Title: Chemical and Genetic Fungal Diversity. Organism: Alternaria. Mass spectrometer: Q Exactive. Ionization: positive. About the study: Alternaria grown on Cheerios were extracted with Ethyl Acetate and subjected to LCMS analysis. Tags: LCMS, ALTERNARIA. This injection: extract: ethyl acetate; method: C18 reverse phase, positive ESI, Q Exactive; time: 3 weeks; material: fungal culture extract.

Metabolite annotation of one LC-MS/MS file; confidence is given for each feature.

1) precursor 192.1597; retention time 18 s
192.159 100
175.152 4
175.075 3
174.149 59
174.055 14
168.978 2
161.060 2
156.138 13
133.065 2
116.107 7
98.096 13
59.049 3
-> Formula C9H21NO3, ion [M+H]+. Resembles Triisopropanolamine (C(C(C)O)N(CC(C)O)CC(C)O) but not peak for peak; possibly an isomer.
Peak assignments: 59.049 C3H7O+; 98.096 C6H12N+ loss of C3H10O3; 116.107 C6H14NO+ loss of C3H8O2; 156.138 C9H18NO+ loss of 2 H2O; 174.149 C9H20NO2+ loss of H2O; 192.159 precursor

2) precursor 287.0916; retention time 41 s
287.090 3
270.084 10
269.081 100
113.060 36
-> C16H15O5+; most likely C16H14O5 as [M+H]+. No structure assigned.
Peak assignments: 113.060 C6H9O2+; 269.081 C16H13O4+ loss of H2O; 287.090 precursor

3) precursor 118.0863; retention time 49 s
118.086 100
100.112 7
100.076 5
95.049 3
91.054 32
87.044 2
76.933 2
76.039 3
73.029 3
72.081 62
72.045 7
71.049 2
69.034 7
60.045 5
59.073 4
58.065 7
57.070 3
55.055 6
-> Ion formula C5H12NO2+; adduct and structure open.
Peak assignments: 55.055 C4H7+ loss of CH5NO2; 57.070 C4H9+ loss of CH3NO2; 58.065 C3H8N+ loss of C2H4O2; 60.045 C2H6NO+ loss of C3H6O; 69.034 C4H5O+ loss of CH7NO; 72.045 C3H6NO+ loss of C2H6O; 72.081 C4H10N+ loss of CH2O2; 73.029 C3H5O2+ loss of C2H7N; 76.039 C2H6NO2+ loss of C3H6; 100.076 C5H10NO+ loss of H2O; 118.086 precursor

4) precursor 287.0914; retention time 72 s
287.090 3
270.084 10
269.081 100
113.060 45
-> C16H15O5+; most likely C16H14O5 as [M+H]+. No structure assigned.
Peak assignments: 113.060 C6H9O2+; 269.081 C16H13O4+ loss of H2O; 287.090 precursor

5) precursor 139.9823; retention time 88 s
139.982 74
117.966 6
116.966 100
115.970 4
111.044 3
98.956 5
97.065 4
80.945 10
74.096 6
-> Unassigned.
